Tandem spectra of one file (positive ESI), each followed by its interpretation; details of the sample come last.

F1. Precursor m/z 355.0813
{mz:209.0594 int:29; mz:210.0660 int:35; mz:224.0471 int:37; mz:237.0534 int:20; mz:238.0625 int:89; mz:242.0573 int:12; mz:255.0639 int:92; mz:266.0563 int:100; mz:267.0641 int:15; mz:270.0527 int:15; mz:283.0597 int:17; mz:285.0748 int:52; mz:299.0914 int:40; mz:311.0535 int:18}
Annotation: Likely formula C19H14O7 ([M+H]+, ion C19H15O7+). RT 6.4 min.
Peak formulas, by exact mass: 209.0594 = C14H9O2+ (C5H6O5 lost); 210.0660 = C14H10O2+•; 224.0471 = C14H8O3+•; 237.0534 = C15H9O3+ (C4H6O4 lost); 238.0625 = C15H10O3+•; 242.0573 = C14H10O4+•; 255.0639 = C15H11O4+ (C4H4O3 lost); 266.0563 = C16H10O4+•; 267.0641 = C16H11O4+ (C3H4O3 lost); 270.0527 = C15H10O5+•; 283.0597 = C16H11O5+ (C3H4O2 lost); 285.0748 = C16H13O5+ (C3H2O2 lost); 299.0914 = C17H15O5+ (C2O2 lost); 311.0535 = C17H11O6+ (C2H4O lost)

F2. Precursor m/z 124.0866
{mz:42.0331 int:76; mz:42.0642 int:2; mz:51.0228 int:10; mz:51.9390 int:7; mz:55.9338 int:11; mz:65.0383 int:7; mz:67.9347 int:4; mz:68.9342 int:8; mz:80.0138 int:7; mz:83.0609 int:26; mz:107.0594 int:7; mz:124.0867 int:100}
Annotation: Composition C6H10N3+; not identified further. RT 6.2 min.
Peak formulas, by exact mass: 42.0331 = C2H4N+ (C4H6N2 lost); 51.0228 = C4H3+ (C2H7N3 lost); 65.0383 = C5H5+ (CH5N3 lost); 83.0609 = C4H7N2+ (C2H3N lost); 107.0594 = C6H7N2+ (NH3 lost); 124.0867 = C6H10N3+ precursor

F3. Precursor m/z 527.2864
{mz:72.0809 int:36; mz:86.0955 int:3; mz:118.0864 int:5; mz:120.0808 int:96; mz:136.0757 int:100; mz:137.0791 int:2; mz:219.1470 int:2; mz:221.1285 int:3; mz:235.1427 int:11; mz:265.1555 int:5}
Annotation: Composition C28H39N4O6+; not identified further. RT 6.0 min.
Peak formulas, by exact mass: 72.0809 = C4H10N+; 118.0864 = C5H12NO2+; 120.0808 = C8H10N+; 136.0757 = C8H10NO+; 235.1427 = C13H19N2O2+; 265.1555 = C14H21N2O3+

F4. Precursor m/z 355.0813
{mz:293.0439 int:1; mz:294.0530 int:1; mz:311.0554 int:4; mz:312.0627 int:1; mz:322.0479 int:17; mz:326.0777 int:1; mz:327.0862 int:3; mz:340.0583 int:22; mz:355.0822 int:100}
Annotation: Likely formula C19H14O7 ([M+H]+, ion C19H15O7+). RT 6.7 min.
Peak formulas, by exact mass: 311.0554 = C17H11O6+ (C2H4O lost); 322.0479 = C18H10O6+•; 327.0862 = C18H15O6+ (CO lost); 340.0583 = C18H12O7+•; 355.0822 = C19H15O7+ precursor
Possible structures for C19H14O7 [M+H]+ (probability): 0.16 COc1c2c(c3oc4cccc(O)c4c(=O)c3c1OC)C1C=COC1O2; 0.07 COc1ccc(O)c2c(=O)c3c(OC)c4c(cc3oc12)C1C=COC1O4; 0.06 COc1cccc2oc3c4c(c(O)c(OC)c3c(=O)c12)OC1OC=CC41 (in silico); 0.04 COc1c(O)ccc2oc3c4c(cc(OC)c3c(=O)c12)OC1OC=CC41 (in silico); 0.67 something else

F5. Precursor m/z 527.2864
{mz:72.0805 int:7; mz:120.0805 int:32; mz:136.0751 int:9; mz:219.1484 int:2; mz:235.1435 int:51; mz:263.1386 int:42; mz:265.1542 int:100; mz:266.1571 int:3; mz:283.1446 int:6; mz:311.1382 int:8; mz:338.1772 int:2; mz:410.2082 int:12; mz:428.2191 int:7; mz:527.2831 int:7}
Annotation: Likely formula C28H38N4O6 ([M+H]+, ion C28H39N4O6+). Class: Polypeptides. RT 6.0 min.
Peak formulas, by exact mass: 72.0805 = C4H10N+; 120.0805 = C8H10N+; 136.0751 = C8H10NO+; 235.1435 = C13H19N2O2+; 263.1386 = C14H19N2O3+; 265.1542 = C14H21N2O3+; 283.1446 = C17H19N2O2+; 311.1382 = C18H19N2O3+; 527.2831 = C28H39N4O6+ precursor
Possible structures for C28H38N4O6 [M+H]+ (probability): 0.19 CC(C)C(N)C(=O)NC(Cc1ccc(O)cc1)C(=O)NC(Cc1ccccc1)C(=O)NC(C(=O)O)C(C)C (in silico); 0.81 something else

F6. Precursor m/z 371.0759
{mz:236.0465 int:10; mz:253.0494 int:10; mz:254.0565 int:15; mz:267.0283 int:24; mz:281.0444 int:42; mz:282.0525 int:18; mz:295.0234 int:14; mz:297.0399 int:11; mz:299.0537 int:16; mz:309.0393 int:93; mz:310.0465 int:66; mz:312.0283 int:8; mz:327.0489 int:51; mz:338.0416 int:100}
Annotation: Likely formula C19H14O8 ([M+H]+, ion C19H15O8+). RT 5.9 min.
Peak formulas, by exact mass: 236.0465 = C15H8O3+•; 253.0494 = C15H9O4+ (C4H6O4 lost); 254.0565 = C15H10O4+•; 281.0444 = C16H9O5+ (C3H6O3 lost); 282.0525 = C16H10O5+•; 297.0399 = C16H9O6+ (C3H6O2 lost); 299.0537 = C16H11O6+ (C3H4O2 lost); 309.0393 = C17H9O6+ (C2H6O2 lost); 310.0465 = C17H10O6+•; 327.0489 = C17H11O7+ (C2H4O lost); 338.0416 = C18H10O7+•

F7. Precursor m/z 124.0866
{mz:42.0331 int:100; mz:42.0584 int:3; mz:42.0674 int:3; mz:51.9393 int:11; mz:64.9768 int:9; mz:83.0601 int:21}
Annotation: Likely formula C6H9N3 ([M+H]+, ion C6H10N3+). RT 5.9 min.
Peak formulas, by exact mass: 42.0331 = C2H4N+ (C4H6N2 lost); 83.0601 = C4H7N2+ (C2H3N lost)
Possible structures for C6H9N3 [M+H]+ (probability): 0.15 2,4,6-trimethyl-1,3,5-triazine, Cc1nc(C)nc(C)n1; 0.09 Cyanomethine, Cc1cc(N)nc(C)n1; 0.03 2,5-dimethylpyrimidin-4-amine, Cc1ncc(C)c(N)n1; 0.73 something else

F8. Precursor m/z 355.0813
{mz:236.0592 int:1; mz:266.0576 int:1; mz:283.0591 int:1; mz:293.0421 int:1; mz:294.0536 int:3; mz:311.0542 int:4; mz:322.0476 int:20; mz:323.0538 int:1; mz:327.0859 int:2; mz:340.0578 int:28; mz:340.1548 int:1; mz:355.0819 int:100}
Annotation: Likely formula C19H14O7 ([M+H]+, ion C19H15O7+). RT 6.8 min.
Peak formulas, by exact mass: 293.0421 = C17H9O5+ (C2H6O2 lost); 311.0542 = C17H11O6+ (C2H4O lost); 322.0476 = C18H10O6+•; 327.0859 = C18H15O6+ (CO lost); 340.0578 = C18H12O7+•; 355.0819 = C19H15O7+ precursor
Possible structures for C19H14O7 [M+H]+ (probability): 0.16 COc1c2c(c3oc4cccc(O)c4c(=O)c3c1OC)C1C=COC1O2; 0.07 COc1ccc(O)c2c(=O)c3c(OC)c4c(cc3oc12)C1C=COC1O4; 0.06 COc1cccc2oc3c4c(c(O)c(OC)c3c(=O)c12)OC1OC=CC41 (in silico); 0.04 COc1c(O)ccc2oc3c4c(cc(OC)c3c(=O)c12)OC1OC=CC41 (in silico); 0.67 something else

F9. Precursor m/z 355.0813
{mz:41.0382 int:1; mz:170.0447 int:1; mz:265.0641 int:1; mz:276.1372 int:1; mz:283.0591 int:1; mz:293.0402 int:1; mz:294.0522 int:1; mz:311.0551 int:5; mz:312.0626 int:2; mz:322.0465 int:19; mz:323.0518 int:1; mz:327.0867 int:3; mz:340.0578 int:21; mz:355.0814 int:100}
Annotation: Likely formula C19H14O7 ([M+H]+, ion C19H15O7+). RT 6.8 min.
Peak formulas, by exact mass: 311.0551 = C17H11O6+ (C2H4O lost); 312.0626 = C17H12O6+•; 322.0465 = C18H10O6+•; 327.0867 = C18H15O6+ (CO lost); 340.0578 = C18H12O7+•; 355.0814 = C19H15O7+ precursor
Possible structures for C19H14O7 [M+H]+ (probability): 0.16 COc1c2c(c3oc4cccc(O)c4c(=O)c3c1OC)C1C=COC1O2; 0.07 COc1ccc(O)c2c(=O)c3c(OC)c4c(cc3oc12)C1C=COC1O4; 0.06 COc1cccc2oc3c4c(c(O)c(OC)c3c(=O)c12)OC1OC=CC41 (in silico); 0.04 COc1c(O)ccc2oc3c4c(cc(OC)c3c(=O)c12)OC1OC=CC41 (in silico); 0.67 something else

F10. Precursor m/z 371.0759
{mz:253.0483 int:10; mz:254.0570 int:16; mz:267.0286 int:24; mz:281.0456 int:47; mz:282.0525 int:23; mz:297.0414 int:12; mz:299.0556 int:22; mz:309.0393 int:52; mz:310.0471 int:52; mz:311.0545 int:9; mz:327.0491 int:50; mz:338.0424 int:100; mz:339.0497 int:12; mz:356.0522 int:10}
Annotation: Likely formula C19H14O8 ([M+H]+, ion C19H15O8+). RT 5.9 min.
Peak formulas, by exact mass: 253.0483 = C15H9O4+ (C4H6O4 lost); 254.0570 = C15H10O4+•; 281.0456 = C16H9O5+ (C3H6O3 lost); 282.0525 = C16H10O5+•; 299.0556 = C16H11O6+ (C3H4O2 lost); 309.0393 = C17H9O6+ (C2H6O2 lost); 310.0471 = C17H10O6+•; 311.0545 = C17H11O6+ (C2H4O2 lost); 327.0491 = C17H11O7+ (C2H4O lost); 338.0424 = C18H10O7+•; 339.0497 = C18H11O7+ (CH4O lost); 356.0522 = C18H12O8+•

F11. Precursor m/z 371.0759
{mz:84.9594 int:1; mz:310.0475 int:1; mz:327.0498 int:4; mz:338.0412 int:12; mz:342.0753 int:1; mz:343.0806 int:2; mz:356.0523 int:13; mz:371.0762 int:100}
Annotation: Likely formula C19H14O8 ([M+H]+, ion C19H15O8+). RT 5.9 min.
Peak formulas, by exact mass: 310.0475 = C17H10O6+•; 327.0498 = C17H11O7+ (C2H4O lost); 338.0412 = C18H10O7+•; 343.0806 = C18H15O7+ (CO lost); 356.0523 = C18H12O8+•; 371.0762 = C19H15O8+ precursor

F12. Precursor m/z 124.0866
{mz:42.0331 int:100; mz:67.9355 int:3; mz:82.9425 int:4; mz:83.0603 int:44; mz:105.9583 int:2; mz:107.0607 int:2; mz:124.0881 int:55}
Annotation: Composition C6H10N3+; not identified further. RT 6.0 min.
Peak formulas, by exact mass: 42.0331 = C2H4N+ (C4H6N2 lost); 83.0603 = C4H7N2+ (C2H3N lost); 124.0881 = C6H10N3+ precursor

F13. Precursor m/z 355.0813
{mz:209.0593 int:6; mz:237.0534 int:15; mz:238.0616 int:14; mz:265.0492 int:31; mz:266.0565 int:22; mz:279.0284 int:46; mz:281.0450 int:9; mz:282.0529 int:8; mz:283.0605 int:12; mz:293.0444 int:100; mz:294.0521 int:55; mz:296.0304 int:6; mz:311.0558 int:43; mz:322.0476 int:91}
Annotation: Likely formula C19H14O7 ([M+H]+, ion C19H15O7+). RT 6.8 min.
Peak formulas, by exact mass: 209.0593 = C14H9O2+ (C5H6O5 lost); 237.0534 = C15H9O3+ (C4H6O4 lost); 238.0616 = C15H10O3+•; 265.0492 = C16H9O4+ (C3H6O3 lost); 266.0565 = C16H10O4+•; 281.0450 = C16H9O5+ (C3H6O2 lost); 283.0605 = C16H11O5+ (C3H4O2 lost); 293.0444 = C17H9O5+ (C2H6O2 lost); 294.0521 = C17H10O5+•; 311.0558 = C17H11O6+ (C2H4O lost); 322.0476 = C18H10O6+•

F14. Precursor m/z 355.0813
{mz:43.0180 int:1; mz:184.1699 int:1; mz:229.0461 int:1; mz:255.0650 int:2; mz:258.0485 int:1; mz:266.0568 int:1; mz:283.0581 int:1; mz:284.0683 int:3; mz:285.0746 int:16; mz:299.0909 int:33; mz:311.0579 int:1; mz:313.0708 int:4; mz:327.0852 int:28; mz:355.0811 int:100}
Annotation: Likely formula C19H14O7 ([M+H]+, ion C19H15O7+). RT 6.4 min.
Peak formulas, by exact mass: 43.0180 = C2H3O+; 255.0650 = C15H11O4+ (C4H4O3 lost); 285.0746 = C16H13O5+ (C3H2O2 lost); 299.0909 = C17H15O5+ (C2O2 lost); 313.0708 = C17H13O6+ (C2H2O lost); 327.0852 = C18H15O6+ (CO lost); 355.0811 = C19H15O7+ precursor
Possible structures for C19H14O7 [M+H]+ (probability): 0.18 COc1cccc2oc3c4c(cc(OC)c3c(=O)c12)OC1OC2OC2C41; 0.17 COc1cccc2oc3c4c(cc(OC)c3c(=O)c12)OC1OC=CC41O; 0.06 COc1ccc(O)c2c(=O)c3c(OC)c4c(cc3oc12)C1C=COC1O4; 0.59 something else

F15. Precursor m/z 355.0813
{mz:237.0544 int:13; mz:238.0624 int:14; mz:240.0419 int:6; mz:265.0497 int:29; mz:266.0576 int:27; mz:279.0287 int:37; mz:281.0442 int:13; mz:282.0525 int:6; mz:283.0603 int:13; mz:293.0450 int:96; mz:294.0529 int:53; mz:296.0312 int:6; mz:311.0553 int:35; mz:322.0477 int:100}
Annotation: Likely formula C19H14O7 ([M+H]+, ion C19H15O7+). RT 6.7 min.
Peak formulas, by exact mass: 237.0544 = C15H9O3+ (C4H6O4 lost); 238.0624 = C15H10O3+•; 265.0497 = C16H9O4+ (C3H6O3 lost); 266.0576 = C16H10O4+•; 281.0442 = C16H9O5+ (C3H6O2 lost); 283.0603 = C16H11O5+ (C3H4O2 lost); 293.0450 = C17H9O5+ (C2H6O2 lost); 294.0529 = C17H10O5+•; 311.0553 = C17H11O6+ (C2H4O lost); 322.0477 = C18H10O6+•

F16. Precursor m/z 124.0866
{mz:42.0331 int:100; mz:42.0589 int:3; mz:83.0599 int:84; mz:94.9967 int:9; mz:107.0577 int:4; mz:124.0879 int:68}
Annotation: Composition C6H10N3+; not identified further. RT 5.8 min.
Peak formulas, by exact mass: 42.0331 = C2H4N+ (C4H6N2 lost); 83.0599 = C4H7N2+ (C2H3N lost); 124.0879 = C6H10N3+ precursor

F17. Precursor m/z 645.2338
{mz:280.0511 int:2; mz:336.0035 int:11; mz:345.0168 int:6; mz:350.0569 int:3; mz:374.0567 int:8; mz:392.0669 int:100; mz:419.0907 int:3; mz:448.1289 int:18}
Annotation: Unassigned. RT 6.6 min.

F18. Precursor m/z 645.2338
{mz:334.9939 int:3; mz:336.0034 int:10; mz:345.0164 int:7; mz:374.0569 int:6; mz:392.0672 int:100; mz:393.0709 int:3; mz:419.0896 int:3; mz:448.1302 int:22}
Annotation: Unassigned. RT 6.7 min.

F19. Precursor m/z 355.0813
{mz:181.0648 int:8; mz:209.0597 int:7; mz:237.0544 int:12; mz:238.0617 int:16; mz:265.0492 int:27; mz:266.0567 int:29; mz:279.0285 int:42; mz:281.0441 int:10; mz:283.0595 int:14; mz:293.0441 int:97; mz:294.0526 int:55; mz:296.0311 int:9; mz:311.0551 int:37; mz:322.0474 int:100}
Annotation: Likely formula C19H14O7 ([M+H]+, ion C19H15O7+). RT 6.8 min.
Peak formulas, by exact mass: 181.0648 = C13H9O+ (C6H6O6 lost); 209.0597 = C14H9O2+ (C5H6O5 lost); 237.0544 = C15H9O3+ (C4H6O4 lost); 238.0617 = C15H10O3+•; 265.0492 = C16H9O4+ (C3H6O3 lost); 266.0567 = C16H10O4+•; 281.0441 = C16H9O5+ (C3H6O2 lost); 283.0595 = C16H11O5+ (C3H4O2 lost); 293.0441 = C17H9O5+ (C2H6O2 lost); 294.0526 = C17H10O5+•; 311.0551 = C17H11O6+ (C2H4O lost); 322.0474 = C18H10O6+•

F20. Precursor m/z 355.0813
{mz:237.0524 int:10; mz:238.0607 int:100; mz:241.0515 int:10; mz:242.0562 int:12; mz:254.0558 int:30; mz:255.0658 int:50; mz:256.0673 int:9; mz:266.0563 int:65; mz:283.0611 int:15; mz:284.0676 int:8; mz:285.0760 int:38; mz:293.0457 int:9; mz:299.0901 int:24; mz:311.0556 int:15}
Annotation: Likely formula C19H14O7 ([M+H]+, ion C19H15O7+). RT 6.4 min.
Peak formulas, by exact mass: 238.0607 = C15H10O3+•; 242.0562 = C14H10O4+•; 254.0558 = C15H10O4+•; 255.0658 = C15H11O4+ (C4H4O3 lost); 266.0563 = C16H10O4+•; 283.0611 = C16H11O5+ (C3H4O2 lost); 285.0760 = C16H13O5+ (C3H2O2 lost); 299.0901 = C17H15O5+ (C2O2 lost); 311.0556 = C17H11O6+ (C2H4O lost)

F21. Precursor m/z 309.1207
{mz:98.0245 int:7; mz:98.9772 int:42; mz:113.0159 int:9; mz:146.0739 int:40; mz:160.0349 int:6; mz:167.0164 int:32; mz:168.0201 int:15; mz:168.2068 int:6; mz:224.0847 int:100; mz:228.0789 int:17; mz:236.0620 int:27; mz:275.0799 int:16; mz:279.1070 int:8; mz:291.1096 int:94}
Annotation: No annotation. RT 6.1 min.

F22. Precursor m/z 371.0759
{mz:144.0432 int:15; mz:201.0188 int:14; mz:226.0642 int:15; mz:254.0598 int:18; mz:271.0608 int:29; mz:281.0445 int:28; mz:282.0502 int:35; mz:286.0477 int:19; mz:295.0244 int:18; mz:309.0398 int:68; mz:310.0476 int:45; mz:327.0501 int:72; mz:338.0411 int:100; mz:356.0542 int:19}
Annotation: Likely formula C19H14O8 ([M+H]+, ion C19H15O8+). RT 5.8 min.
Peak formulas, by exact mass: 271.0608 = C15H11O5+ (C4H4O3 lost); 281.0445 = C16H9O5+ (C3H6O3 lost); 282.0502 = C16H10O5+•; 286.0477 = C15H10O6+•; 309.0398 = C17H9O6+ (C2H6O2 lost); 310.0476 = C17H10O6+•; 327.0501 = C17H11O7+ (C2H4O lost); 338.0411 = C18H10O7+•

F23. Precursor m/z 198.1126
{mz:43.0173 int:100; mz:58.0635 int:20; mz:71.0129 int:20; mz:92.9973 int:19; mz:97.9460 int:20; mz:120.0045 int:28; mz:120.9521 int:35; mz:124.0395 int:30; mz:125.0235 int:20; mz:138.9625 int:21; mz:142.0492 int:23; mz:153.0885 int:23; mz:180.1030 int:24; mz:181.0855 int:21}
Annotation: Composition C10H16NO3+; not identified further. RT 6.3 min.
Peak formulas, by exact mass: 43.0173 = C2H3O+ (C8H13NO2 lost); 71.0129 = C3H3O2+ (C7H13NO lost); 124.0395 = C6H6NO2+ (C4H10O lost); 125.0235 = C6H5O3+ (C4H11N lost); 142.0492 = C6H8NO3+ (C4H8 lost); 181.0855 = C10H13O3+ (NH3 lost)

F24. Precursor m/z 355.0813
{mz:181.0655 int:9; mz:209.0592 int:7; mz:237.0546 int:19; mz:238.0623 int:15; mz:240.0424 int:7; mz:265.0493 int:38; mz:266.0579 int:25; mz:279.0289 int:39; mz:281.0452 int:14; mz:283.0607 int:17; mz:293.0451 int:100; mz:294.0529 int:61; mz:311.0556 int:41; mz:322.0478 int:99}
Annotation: Likely formula C19H14O7 ([M+H]+, ion C19H15O7+). RT 6.7 min.
Peak formulas, by exact mass: 181.0655 = C13H9O+ (C6H6O6 lost); 209.0592 = C14H9O2+ (C5H6O5 lost); 237.0546 = C15H9O3+ (C4H6O4 lost); 238.0623 = C15H10O3+•; 265.0493 = C16H9O4+ (C3H6O3 lost); 266.0579 = C16H10O4+•; 281.0452 = C16H9O5+ (C3H6O2 lost); 283.0607 = C16H11O5+ (C3H4O2 lost); 293.0451 = C17H9O5+ (C2H6O2 lost); 294.0529 = C17H10O5+•; 311.0556 = C17H11O6+ (C2H4O lost); 322.0478 = C18H10O6+•

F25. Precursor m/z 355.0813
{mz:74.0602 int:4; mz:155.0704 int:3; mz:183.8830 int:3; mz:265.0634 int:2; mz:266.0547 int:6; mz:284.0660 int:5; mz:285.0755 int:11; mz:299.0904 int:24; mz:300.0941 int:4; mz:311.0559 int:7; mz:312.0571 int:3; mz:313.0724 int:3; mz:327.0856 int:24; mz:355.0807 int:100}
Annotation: Likely formula C19H14O7 ([M+H]+, ion C19H15O7+). RT 6.4 min.
Peak formulas, by exact mass: 284.0660 = C16H12O5+•; 285.0755 = C16H13O5+ (C3H2O2 lost); 299.0904 = C17H15O5+ (C2O2 lost); 311.0559 = C17H11O6+ (C2H4O lost); 327.0856 = C18H15O6+ (CO lost); 355.0807 = C19H15O7+ precursor
Possible structures for C19H14O7 [M+H]+ (probability): 0.18 COc1cccc2oc3c4c(cc(OC)c3c(=O)c12)OC1OC2OC2C41; 0.17 COc1cccc2oc3c4c(cc(OC)c3c(=O)c12)OC1OC=CC41O; 0.06 COc1ccc(O)c2c(=O)c3c(OC)c4c(cc3oc12)C1C=COC1O4; 0.59 something else

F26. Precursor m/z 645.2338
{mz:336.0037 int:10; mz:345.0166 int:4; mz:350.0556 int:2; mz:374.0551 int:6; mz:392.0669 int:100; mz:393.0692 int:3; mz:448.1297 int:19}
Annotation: Unknown. RT 6.6 min.

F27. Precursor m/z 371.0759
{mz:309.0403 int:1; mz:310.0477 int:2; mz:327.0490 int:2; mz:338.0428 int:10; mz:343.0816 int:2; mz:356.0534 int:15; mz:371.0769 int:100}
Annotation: Likely formula C19H14O8 ([M+H]+, ion C19H15O8+). RT 5.9 min.
Peak formulas, by exact mass: 309.0403 = C17H9O6+ (C2H6O2 lost); 310.0477 = C17H10O6+•; 327.0490 = C17H11O7+ (C2H4O lost); 338.0428 = C18H10O7+•; 343.0816 = C18H15O7+ (CO lost); 356.0534 = C18H12O8+•; 371.0769 = C19H15O8+ precursor

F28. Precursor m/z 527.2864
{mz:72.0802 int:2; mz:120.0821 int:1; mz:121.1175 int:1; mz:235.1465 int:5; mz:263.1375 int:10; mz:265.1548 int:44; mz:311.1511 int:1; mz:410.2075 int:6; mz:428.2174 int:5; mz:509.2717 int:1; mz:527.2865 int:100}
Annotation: Likely formula C28H38N4O6 ([M+H]+, ion C28H39N4O6+). RT 6.1 min.
Peak formulas, by exact mass: 235.1465 = C18H19+; 263.1375 = C14H19N2O3+; 265.1548 = C14H21N2O3+; 410.2075 = C23H28N3O4+ (C5H11NO2 lost); 428.2174 = C23H30N3O5+ (C5H9NO lost); 527.2865 = C28H39N4O6+ precursor
Possible structures for C28H38N4O6 [M+H]+ (probability): 0.18 CC(C)C(N)C(=O)NC(Cc1ccc(O)cc1)C(=O)NC(Cc1ccccc1)C(=O)NC(C(=O)O)C(C)C (in silico); 0.82 something else

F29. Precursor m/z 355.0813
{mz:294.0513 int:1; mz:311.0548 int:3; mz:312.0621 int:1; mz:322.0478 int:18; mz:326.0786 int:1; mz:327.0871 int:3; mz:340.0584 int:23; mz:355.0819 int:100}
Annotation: Likely formula C19H14O7 ([M+H]+, ion C19H15O7+). RT 6.7 min.
Peak formulas, by exact mass: 311.0548 = C17H11O6+ (C2H4O lost); 322.0478 = C18H10O6+•; 327.0871 = C18H15O6+ (CO lost); 340.0584 = C18H12O7+•; 355.0819 = C19H15O7+ precursor
Possible structures for C19H14O7 [M+H]+ (probability): 0.16 COc1c2c(c3oc4cccc(O)c4c(=O)c3c1OC)C1C=COC1O2; 0.07 COc1ccc(O)c2c(=O)c3c(OC)c4c(cc3oc12)C1C=COC1O4; 0.06 COc1cccc2oc3c4c(c(O)c(OC)c3c(=O)c12)OC1OC=CC41 (in silico); 0.04 COc1c(O)ccc2oc3c4c(cc(OC)c3c(=O)c12)OC1OC=CC41 (in silico); 0.67 something else

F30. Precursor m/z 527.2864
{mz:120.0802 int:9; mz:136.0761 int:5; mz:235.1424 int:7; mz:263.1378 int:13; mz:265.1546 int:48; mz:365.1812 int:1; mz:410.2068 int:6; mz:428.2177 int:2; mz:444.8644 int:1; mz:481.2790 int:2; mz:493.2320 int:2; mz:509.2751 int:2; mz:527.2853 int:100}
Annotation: Likely formula C28H38N4O6 ([M+H]+, ion C28H39N4O6+). RT 6.0 min.
Peak formulas, by exact mass: 120.0802 = C8H10N+; 136.0761 = C8H10NO+; 235.1424 = C13H19N2O2+; 263.1378 = C14H19N2O3+; 265.1546 = C14H21N2O3+; 410.2068 = C23H28N3O4+ (C5H11NO2 lost); 428.2177 = C23H30N3O5+ (C5H9NO lost); 481.2790 = C27H37N4O4+ (CH2O2 lost); 527.2853 = C28H39N4O6+ precursor
Possible structures for C28H38N4O6 [M+H]+ (probability): 0.18 CC(C)C(N)C(=O)NC(Cc1ccc(O)cc1)C(=O)NC(Cc1ccccc1)C(=O)NC(C(=O)O)C(C)C (in silico); 0.82 something else

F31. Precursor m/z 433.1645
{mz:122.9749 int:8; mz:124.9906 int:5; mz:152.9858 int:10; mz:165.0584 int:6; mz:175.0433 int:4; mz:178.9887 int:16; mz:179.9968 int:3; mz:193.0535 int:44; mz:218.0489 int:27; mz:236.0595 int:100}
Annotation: Unassigned. RT 6.6 min.

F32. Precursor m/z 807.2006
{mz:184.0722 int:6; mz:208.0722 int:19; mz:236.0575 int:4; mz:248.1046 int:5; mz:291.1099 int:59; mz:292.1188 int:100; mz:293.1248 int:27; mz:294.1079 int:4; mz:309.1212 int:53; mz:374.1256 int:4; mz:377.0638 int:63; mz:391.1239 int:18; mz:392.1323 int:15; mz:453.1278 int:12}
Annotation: No annotation. RT 6.8 min.

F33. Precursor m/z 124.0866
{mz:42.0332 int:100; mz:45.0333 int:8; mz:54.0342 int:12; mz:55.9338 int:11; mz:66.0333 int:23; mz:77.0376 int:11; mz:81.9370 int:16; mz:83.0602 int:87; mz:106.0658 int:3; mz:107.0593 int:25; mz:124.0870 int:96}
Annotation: Composition C6H10N3+; not identified further. RT 6.2 min.
Peak formulas, by exact mass: 42.0332 = C2H4N+ (C4H6N2 lost); 54.0342 = C3H4N+ (C3H6N2 lost); 66.0333 = C4H4N+ (C2H6N2 lost); 83.0602 = C4H7N2+ (C2H3N lost); 107.0593 = C6H7N2+ (NH3 lost); 124.0870 = C6H10N3+ precursor

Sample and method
Organism: Aspergillus section Flavi
Mass spectrometer: Agilent Quadrupole Time-of-Flight LC/MS
Extract: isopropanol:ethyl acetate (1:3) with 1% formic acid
Time: 7 days
Material: agar culture plugs
Medium: Czapek yeast agar (CYA)
Study: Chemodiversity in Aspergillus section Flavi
